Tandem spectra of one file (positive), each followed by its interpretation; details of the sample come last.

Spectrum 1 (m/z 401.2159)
401.2195 10 <precursor>
345.1454 14
329.1576 1
311.1460 2
273.1710 1
255.1590 9 <C14H23O4+>
219.1734 1
201.1121 100 <C10H17O4+>
183.1014 36 <C10H15O3+>
147.0647 6 <C6H11O4+>
129.0545 54 <C6H9O3+>
128.9527 2
111.0439 52 <C6H7O2+>
101.0593 16 <C5H9O2+>
Interpretation: The ion is C20H33O8+. Likely class: Carboxylic acids and derivatives. Estimated probability 1.00. Retention 7.2 min.

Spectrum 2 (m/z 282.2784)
282.2788 100 <precursor>
265.2522 41 <C18H33O+ (NH3 lost)>
264.2682 9
247.2419 56 <C18H31+ (H2O + NH3 lost)>
226.2159 5 <C14H28NO+ (C4H8 lost)>
212.2004 6 <C13H26NO+ (C5H10 lost)>
191.1794 8
184.1694 6 <C11H22NO+ (C7H14 lost)>
177.1636 10
170.1538 8 <C10H20NO+>
167.1429 5 <C11H19O+>
165.1633 6 <C12H21+>
163.1478 18
156.1378 9 <C9H18NO+>
153.1272 7 <C10H17O+>
151.1479 5 <C11H19+>
149.1323 29 <C11H17+>
142.1225 12 <C8H16NO+>
139.1117 13 <C9H15O+>
137.1322 5 <C10H17+>
135.1167 32 <C10H15+>
128.1068 21 <C7H14NO+>
125.1322 6 <C9H17+>
125.0959 15 <C8H13O+>
123.1167 11 <C9H15+>
121.1009 23 <C9H13+>
114.0911 26 <C6H12NO+>
111.1166 25 <C8H15+>
111.0802 16 <C7H11O+>
109.1009 18 <C8H13+>
107.0851 10 <C8H11+>
100.0754 17 <C5H10NO+>
97.1008 41 <C7H13+>
97.0644 11 <C6H9O+>
95.0851 25 <C7H11+>
93.0694 7 <C7H9+>
Interpretation: FA 18:1 amide, C18H35NO, [M+H]+ (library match). The chain is known only by its carbons and double bonds. Retention 7.6 min.

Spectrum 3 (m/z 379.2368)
361.2602 4
360.2558 3
304.1908 6
303.1907 3
296.1979 3
295.1911 6
258.1850 96 <C17H24NO+>
257.2004 6 <C17H25N2+>
154.1588 65 <C10H20N+>
137.1323 35 <C10H17+>
134.0600 20 <C8H8NO+>
122.0599 42 <C7H8NO+>
105.0332 100 <C7H5O+>
Interpretation: Ion C24H31N2O2+, likely [M+H]+ of C24H30N2O2; structure open. Estimated probability 0.96. Retention 8.2 min.
Candidates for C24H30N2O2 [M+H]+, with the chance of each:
N-[(5-benzamido-1,3,3-trimethylcyclohexyl)methyl]benzamide, CC1(C)CC(NC(=O)c2ccccc2)CC(C)(CNC(=O)c2ccccc2)C1, p=0.45
N-[4-(2-benzamidopropan-2-yl)-1-methylcyclohexyl]benzamide, CC1(NC(=O)c2ccccc2)CCC(C(C)(C)NC(=O)c2ccccc2)CC1, p=0.04
not listed, p=0.51

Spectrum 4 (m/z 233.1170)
233.1167 100 <precursor>
215.1427 3
215.1064 2 <C14H15O2+ (H2O lost)>
205.1583 1
205.1220 17 <C13H17O2+ (CO lost)>
205.0857 9 <C12H13O3+ (C2H4 lost)>
203.1065 1
191.1064 18 <C12H15O2+ (C2H2O lost)>
189.1286 1
189.0907 1
187.1116 5 <C13H15O+ (CH2O2 lost)>
187.0738 1
177.1267 1 <C12H17O+ (C2O2 lost)>
177.0907 8 <C11H13O2+ (C3H4O lost)>
175.1113 1 <C12H15O+ (C2H2O2 lost)>
173.0955 2 <C12H13O+ (C2H4O2 lost)>
163.1115 1 <C11H15O+ (C3H2O2 lost)>
163.0751 4 <C10H11O2+ (C4H6O lost)>
161.0959 3 <C11H13O+ (C3H4O2 lost)>
159.0802 4 <C11H11O+ (C3H6O2 lost)>
149.0961 2 <C10H13O+ (C4H4O2 lost)>
149.0596 11 <C9H9O2+ (C5H8O lost)>
147.0807 1
145.0644 2 <C10H9O+ (C4H8O2 lost)>
135.1168 1 <C10H15+ (C4H2O3 lost)>
135.0802 20 <C9H11O+ (C5H6O2 lost)>
133.0649 1 <C9H9O+>
131.0849 1 <C10H11+>
121.0643 1
121.0283 1 <C7H5O2+>
111.0436 1 <C6H7O2+>
107.0489 4 <C7H7O+>
Interpretation: The ion is C14H17O3+. Estimated probability 0.99. Retention 8.3 min.

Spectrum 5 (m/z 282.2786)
282.2791 100 <precursor>
265.2524 28 <C18H33O+ (NH3 lost)>
247.2420 33 <C18H31+ (H2O + NH3 lost)>
226.2168 3 <C14H28NO+ (C4H8 lost)>
212.2008 3 <C13H26NO+ (C5H10 lost)>
198.1851 3 <C12H24NO+ (C6H12 lost)>
191.1796 4
184.1694 3 <C11H22NO+ (C7H14 lost)>
181.1588 2 <C12H21O+>
177.1638 5
170.1538 4 <C10H20NO+>
167.1430 3 <C11H19O+>
165.1635 3 <C12H21+>
163.1481 7
156.1382 4 <C9H18NO+>
153.1273 3 <C10H17O+>
151.1478 3 <C11H19+>
149.1324 8 <C11H17+>
142.1226 5 <C8H16NO+>
139.1116 4 <C9H15O+>
137.1323 3 <C10H17+>
135.1168 10 <C10H15+>
128.1068 7 <C7H14NO+>
125.1325 3 <C9H17+>
125.0961 4 <C8H13O+>
123.1167 4 <C9H15+>
121.1010 7 <C9H13+>
114.0912 9 <C6H12NO+>
111.1167 8 <C8H15+>
111.0803 4 <C7H11O+>
109.1010 6 <C8H13+>
107.0856 2 <C8H11+>
100.0754 5 <C5H10NO+>
97.1009 12 <C7H13+>
97.0645 4 <C6H9O+>
95.0852 7 <C7H11+>
Interpretation: Lipid FA 18:1 amide (C18H35NO, [M+H]+), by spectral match. Retention 8.7 min.

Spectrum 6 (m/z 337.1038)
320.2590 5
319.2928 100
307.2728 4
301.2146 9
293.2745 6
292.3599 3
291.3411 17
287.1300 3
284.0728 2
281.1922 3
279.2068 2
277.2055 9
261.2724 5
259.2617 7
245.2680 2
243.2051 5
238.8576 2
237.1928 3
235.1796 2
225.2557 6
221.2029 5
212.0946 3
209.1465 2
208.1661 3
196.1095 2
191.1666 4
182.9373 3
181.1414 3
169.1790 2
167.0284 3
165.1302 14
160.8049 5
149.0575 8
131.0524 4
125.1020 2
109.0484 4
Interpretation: No annotation. Retention 9.0 min.

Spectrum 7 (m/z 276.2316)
276.2319 100 <precursor>
259.2056 72 <C18H27O+ (NH3 lost)>
241.1949 26 <C18H25+ (H2O + NH3 lost)>
231.2106 8 <C17H27+ (CH3NO lost)>
231.1743 2
220.1698 2
217.1951 5 <C16H25+ (C2H5NO lost)>
213.1639 2
203.1429 2
199.1480 3
194.1541 2
189.1273 2
185.1325 5
177.1273 4 <C12H17O+ (C6H13N lost)>
175.1480 16 <C13H19+>
173.1324 4 <C13H17+>
171.1167 3
163.1481 9 <C12H19+>
163.1117 4 <C11H15O+>
161.1324 23 <C12H17+>
159.1168 6 <C12H15+>
154.1226 2
149.1324 22 <C11H17+>
149.0960 2
147.1168 16 <C11H15+>
145.1011 4 <C11H13+>
135.1168 23 <C10H15+>
133.1012 9 <C10H13+>
131.0856 2
121.1010 12 <C9H13+>
119.0854 5 <C9H11+>
109.1010 3 <C8H13+>
107.0853 5 <C8H11+>
105.0696 3
95.0852 4 <C7H11+>
93.0695 4 <C7H9+>
Interpretation: The ion is C18H30NO+. Estimated probability 0.98. Retention 9.5 min.

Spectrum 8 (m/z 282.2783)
282.2788 100 <precursor>
265.2523 30 <C18H33O+ (NH3 lost)>
265.2162 3
247.2418 35 <C18H31+ (H2O + NH3 lost)>
226.2166 3 <C14H28NO+ (C4H8 lost)>
212.2007 3 <C13H26NO+ (C5H10 lost)>
198.1850 3 <C12H24NO+ (C6H12 lost)>
191.1789 4
184.1695 4 <C11H22NO+ (C7H14 lost)>
177.1636 5
170.1536 4 <C10H20NO+>
167.1429 3 <C11H19O+>
165.1638 2 <C12H21+>
163.1481 6
156.1381 4 <C9H18NO+>
153.1273 4 <C10H17O+>
151.1481 3 <C11H19+>
149.1323 10 <C11H17+>
142.1225 6 <C8H16NO+>
139.1117 5 <C9H15O+>
137.1324 4 <C10H17+>
135.1167 12 <C10H15+>
128.1068 9 <C7H14NO+>
125.1323 3 <C9H17+>
125.0961 6 <C8H13O+>
123.1166 5 <C9H15+>
121.1010 7 <C9H13+>
114.0911 11 <C6H12NO+>
111.1165 9 <C8H15+>
111.0802 5 <C7H11O+>
109.1009 7 <C8H13+>
107.0853 3 <C8H11+>
100.0754 5 <C5H10NO+>
97.1008 13 <C7H13+>
97.0645 3 <C6H9O+>
95.0851 8 <C7H11+>
Interpretation: [M+H]+ of FA 18:1 amide, C18H35NO; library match, given at the level the spectrum supports. Retention 9.7 min.

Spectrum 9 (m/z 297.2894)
297.2896 100 <precursor>
280.2352 6
280.0012 1
279.2806 1
279.2309 6
279.1400 1
278.7999 1
269.1320 2
262.2242 3
224.2012 3 <C14H26NO+ (C4H11N lost)>
219.0819 1
207.1802 1
191.0860 1
183.1478 2
177.0913 2
175.0750 5
171.9711 1
169.1337 2 <C9H17N2O+>
165.1658 1
158.1537 1
155.1541 7 <C9H19N2+>
149.1320 1
149.0577 1
147.0798 5
140.1433 48 <C9H18N+>
133.0643 1
123.1167 9 <C9H15+>
121.1005 2
112.0758 1
111.1383 1
109.1007 3 <C8H13+>
109.0404 1
105.0332 16
99.0913 46 <C5H11N2+>
98.0961 4 <C6H12N+>
95.0853 2
Interpretation: Ion C18H37N2O+, likely [M+H]+ of C18H36N2O; structure open. Estimated probability 0.85. Retention 9.9 min.
Candidates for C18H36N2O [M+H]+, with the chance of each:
N-(2,2,6,6-tetramethylpiperidin-4-yl)nonanamide, CCCCCCCCC(=O)NC1CC(C)(C)NC(C)(C)C1, p=0.16
CC1(C)CC(OC2CC(C)(C)NC(C)(C)C2)CC(C)(C)N1, p=0.14
CC1(C)CCCC(C)(C)N1N1C(C)(C)CC(O)CC1(C)C, p=0.10
not listed, p=0.60

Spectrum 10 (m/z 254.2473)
254.2475 100 <precursor>
237.2212 42 <C16H29O+ (NH3 lost)>
219.2105 56 <C16H27+ (H2O + NH3 lost)>
212.2361 3 <C14H30N+ (C2H2O lost)>
198.1849 5 <C12H24NO+ (C4H8 lost)>
195.1839 4
184.1695 6 <C11H22NO+ (C5H10 lost)>
177.1639 5 <C13H21+ (C3H11NO lost)>
170.1541 7 <C10H20NO+ (C6H12 lost)>
167.1437 4 <C11H19O+ (C5H13N lost)>
163.1480 11
156.1384 9 <C9H18NO+ (C7H14 lost)>
153.1272 8 <C10H17O+>
149.1322 23
142.1226 11 <C8H16NO+>
139.1114 12 <C9H15O+>
137.1323 6 <C10H17+>
135.1167 24 <C10H15+>
128.9543 4
128.1068 15 <C7H14NO+>
128.0703 6
125.1326 6 <C9H17+>
125.0959 12 <C8H13O+>
123.1168 11 <C9H15+>
121.1009 21 <C9H13+>
114.0911 23 <C6H12NO+>
111.1167 11 <C8H15+>
111.0801 11 <C7H11O+>
109.1009 13 <C8H13+>
107.0851 8 <C8H11+>
100.0753 18 <C5H10NO+>
98.0592 3 <C5H8NO+>
97.1008 28 <C7H13+>
97.0646 9 <C6H9O+>
95.0851 14 <C7H11+>
93.0695 4 <C7H9+>
Interpretation: Ion C16H32NO+, likely [M+H]+ of C16H31NO; structure open. Likely class: Fatty Acyls. Estimated probability 0.91. Retention 10.6 min.

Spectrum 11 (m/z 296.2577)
296.2578 24 <precursor>
279.2314 100 <C18H31O2+ (NH3 lost)>
278.2474 2
261.2210 42 <C18H29O+ (H2O + NH3 lost)>
251.2371 3
243.2104 13 <C18H27+ (2 H2O + NH3 lost)>
233.2263 6 <C17H29+ (CH5NO2 lost)>
221.1894 2
203.1789 2
197.1528 2
179.1429 3
177.1636 2
173.1328 1
165.1272 2
163.1478 3
161.1323 10 <C12H17+>
155.1426 2
153.1273 2
151.1479 2
149.1324 6 <C11H17+>
147.1165 7 <C11H15+>
141.1274 2
139.1116 2
137.1323 4
135.1167 13 <C10H15+>
133.1014 3
125.0958 2
123.1165 5 <C9H15+>
121.1009 13 <C9H13+>
119.0852 2
111.0801 3
109.1009 9 <C8H13+>
107.0850 4
97.1008 3
97.0646 1
95.0851 11 <C7H11+>
Interpretation: The ion is C18H34NO2+. Estimated probability 1.00. Retention 10.6 min.

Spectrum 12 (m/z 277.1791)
277.1794 100 <precursor>
260.2087 2
259.2058 2
249.1854 1
221.1604 1
221.1171 68 <C13H17O3+ (C4H8 lost)>
193.1223 3
165.0545 9 <C9H9O3+>
155.1065 3 <C9H15O2+>
149.1323 2
149.0598 1
135.1168 3
121.1009 2
109.1008 2
107.0854 1
Interpretation: The ion is C17H25O3+. Estimated probability 1.00. Retention 10.9 min.

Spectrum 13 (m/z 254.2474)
254.2475 100 <precursor>
237.2212 29 <C16H29O+ (NH3 lost)>
236.2375 1
219.2106 34 <C16H27+ (H2O + NH3 lost)>
212.2007 1
198.1849 3 <C12H24NO+ (C4H8 lost)>
184.1690 2 <C11H22NO+ (C5H10 lost)>
181.1585 2 <C12H21O+ (C4H11N lost)>
177.1635 2 <C13H21+ (C3H11NO lost)>
172.1695 3 <C10H22NO+ (C6H10 lost)>
170.1539 3 <C10H20NO+ (C6H12 lost)>
167.1428 2 <C11H19O+ (C5H13N lost)>
163.1477 5
156.1383 4 <C9H18NO+ (C7H14 lost)>
153.1271 2 <C10H17O+>
149.1324 9
142.1225 4 <C8H16NO+>
139.1118 4 <C9H15O+>
137.1324 4 <C10H17+>
135.1167 9 <C10H15+>
128.1067 7 <C7H14NO+>
127.1116 1
125.1325 1
125.0959 4 <C8H13O+>
123.1165 5 <C9H15+>
121.1009 6 <C9H13+>
114.0911 11 <C6H12NO+>
111.1167 4 <C8H15+>
111.0801 3 <C7H11O+>
109.1010 5 <C8H13+>
107.0851 2 <C8H11+>
100.0753 5 <C5H10NO+>
97.1009 12 <C7H13+>
97.0644 3 <C6H9O+>
95.0851 5 <C7H11+>
93.0694 2 <C7H9+>
Interpretation: Ion C16H32NO+, likely [M+H]+ of C16H31NO; structure open. Estimated probability 0.91. Retention 11.8 min.

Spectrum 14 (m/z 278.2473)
278.2475 98 <precursor>
261.2212 100 <C18H29O+ (NH3 lost)>
243.2106 49 <C18H27+ (H2O + NH3 lost)>
233.2265 7 <C17H29+ (CH3NO lost)>
219.2108 5 <C16H27+ (C2H5NO lost)>
205.1587 3
196.1694 3
191.1429 3
187.1480 7
184.1695 3
177.1638 12 <C13H21+>
177.1274 5 <C12H17O+>
173.1324 9
170.1539 3
163.1480 16 <C12H19+>
163.1116 4
161.1326 7 <C12H17+>
159.1168 6
156.1381 3
151.1480 8 <C11H19+>
149.1324 13 <C11H17+>
147.1168 6 <C11H15+>
145.1011 4 <C11H13+>
142.1227 5 <C8H16NO+>
137.1324 11 <C10H17+>
135.1169 11 <C10H15+>
133.1010 4 <C10H13+>
131.0855 3
128.1070 5 <C7H14NO+>
123.1168 15 <C9H15+>
121.1010 9 <C9H13+>
114.0912 4 <C6H12NO+>
109.1010 14 <C8H13+>
107.0853 6 <C8H11+>
95.0852 17 <C7H11+>
93.0694 4
Interpretation: The ion is C18H32NO+. Estimated probability 0.98. Retention 11.8 min.

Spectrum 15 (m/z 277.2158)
277.2155 100 <precursor>
260.2088 1
259.2054 5 <C18H27O+ (H2O lost)>
259.1687 5
249.0544 2
235.1691 29 <C15H23O2+ (C3H6 lost)>
231.2106 2 <C17H27+ (CH2O2 lost)>
231.1743 2 <C16H23O+ (C2H6O lost)>
221.1538 2 <C14H21O2+ (C4H8 lost)>
221.1167 2
217.1590 2 <C15H21O+ (C3H8O lost)>
207.1381 2 <C13H19O2+ (C5H10 lost)>
201.1272 7
183.1166 9
179.1427 1 <C12H19O+ (C6H10O lost)>
177.0907 4 <C11H13O2+>
173.1324 3 <C13H17+>
165.1272 1 <C11H17O+>
165.0910 4 <C10H13O2+>
163.1480 3 <C12H19+>
161.1319 2 <C12H17+>
161.0965 2 <C11H13O+>
159.1167 6 <C12H15+>
159.0803 3
155.1067 6 <C9H15O2+>
149.1323 5 <C11H17+>
149.0595 4 <C9H9O2+>
147.1172 2 <C11H15+>
147.0802 2 <C10H11O+>
135.1167 4 <C10H15+>
131.0854 1 <C10H11+>
121.1010 3 <C9H13+>
109.1009 2 <C8H13+>
107.0855 2 <C8H11+>
95.0854 2 <C7H11+>
93.0694 2 <C7H9+>
Interpretation: The ion is C18H29O2+. Estimated probability 1.00. Retention 12.1 min.

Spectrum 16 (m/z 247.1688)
247.1689 100 <precursor>
229.1954 1
229.1584 17 <C16H21O+ (H2O lost)>
219.1372 2
206.9765 4
203.1429 7 <C14H19O+ (C2H4O lost)>
201.1273 7 <C14H17O+ (C2H6O lost)>
200.1200 1
191.1065 45 <C12H15O2+ (C4H8 lost)>
189.1264 2
187.1116 3 <C13H15O+ (C3H8O lost)>
177.1253 2
177.0908 60 <C11H13O2+ (C5H10 lost)>
175.1117 4 <C12H15O+ (C4H8O lost)>
174.1043 1
173.0962 4 <C12H13O+ (C4H10O lost)>
164.9212 1
163.1477 1
163.1119 5 <C11H15O+ (C5H8O lost)>
163.0752 15 <C10H11O2+ (C6H12 lost)>
161.0961 1
159.0803 2
151.0751 2 <C9H11O2+ (C7H12 lost)>
149.1323 1
149.0960 8 <C10H13O+ (C6H10O lost)>
149.0597 9 <C9H9O2+ (C7H14 lost)>
147.0810 1
145.0646 1
135.1168 1
135.0804 7 <C9H11O+>
125.0961 5 <C8H13O+>
124.0868 2
121.1008 1
121.0644 1
107.0852 2
107.0486 1
Interpretation: The ion is C16H23O2+. Estimated probability 1.00. Retention 12.3 min.
Candidates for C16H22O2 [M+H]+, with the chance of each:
3-(4-ethoxyphenyl)-2,2-diethylcyclobutan-1-one, CCOc1ccc(C2CC(=O)C2(CC)CC)cc1, p=0.10
not listed, p=0.90

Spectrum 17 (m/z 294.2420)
294.2414 31 <precursor>
277.2162 100 <C18H29O2+ (NH3 lost)>
276.2322 4
259.2056 12 <C18H27O+ (H2O + NH3 lost)>
249.2214 6 <C17H29O+ (CH3NO lost)>
241.1947 8 <C18H25+ (2 H2O + NH3 lost)>
238.1440 3
231.2107 7 <C17H27+ (CH5NO2 lost)>
221.1532 2
207.1379 3
193.1591 2
185.1323 3
179.1425 3
175.1479 3
171.1168 3
170.1176 45 <C9H16NO2+>
165.1274 2
163.1479 3
161.1324 8 <C12H17+>
159.1168 2
153.0909 9 <C9H13O2+>
152.1069 13 <C9H14NO+>
151.1117 13 <C10H15O+>
149.1324 5 <C11H17+>
147.1168 6 <C11H15+>
142.1225 6 <C8H16NO+>
135.1168 6 <C10H15+>
135.0805 5 <C9H11O+>
133.1012 5 <C10H13+>
125.0961 5 <C8H13O+>
123.1168 2
121.1011 3
109.1011 3
107.0854 8 <C8H11+>
95.0851 2
93.0695 3
Interpretation: The ion is C18H32NO2+. Estimated probability 0.98. Retention 12.6 min.

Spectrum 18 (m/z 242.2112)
242.2109 54 <precursor>
225.1844 18 <C14H25O2+ (NH3 lost)>
224.2005 35 <C14H26NO+ (H2O lost)>
208.0539 2
207.1739 33 <C14H23O+ (H2O + NH3 lost)>
193.9937 2
189.1636 43 <C14H21+ (2 H2O + NH3 lost)>
183.1740 98 <C12H23O+ (C2H5NO lost)>
179.1788 9 <C13H23+ (CH5NO2 lost)>
168.2171 2
165.1635 100 <C12H21+ (C2H7NO2 lost)>
163.1498 2
161.1325 4
154.1233 2
153.1044 2
151.1109 2
147.1164 6 <C11H15+ (C3H13NO2 lost)>
137.1319 2
133.1011 8 <C10H13+>
128.9531 2
128.1062 2
125.0967 3
123.1165 29 <C9H15+>
123.0798 3
121.1016 3
119.0849 4
114.0906 2
109.1008 87 <C8H13+>
107.0848 3
102.0912 2
97.1007 10 <C7H13+>
95.0851 70 <C7H11+>
Interpretation: Ion C14H28NO2+, likely [M+H]+ of C14H27NO2; structure open. Estimated probability 0.81. Retention 12.7 min.

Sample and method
Organism: Homo sapiens
Acquired on: LTQ Orbitrap Velos
Study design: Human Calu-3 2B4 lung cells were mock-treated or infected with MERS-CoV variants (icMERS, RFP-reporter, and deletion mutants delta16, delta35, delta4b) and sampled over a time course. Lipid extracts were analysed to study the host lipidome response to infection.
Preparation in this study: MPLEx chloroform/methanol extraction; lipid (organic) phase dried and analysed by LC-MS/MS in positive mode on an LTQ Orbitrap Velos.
Sample metadata: time: 3 hours; material: Calu-3 2B4 cells; treatment: MERS-CoV delta35 mutant infection; method: lipidomics, positive mode
Dataset: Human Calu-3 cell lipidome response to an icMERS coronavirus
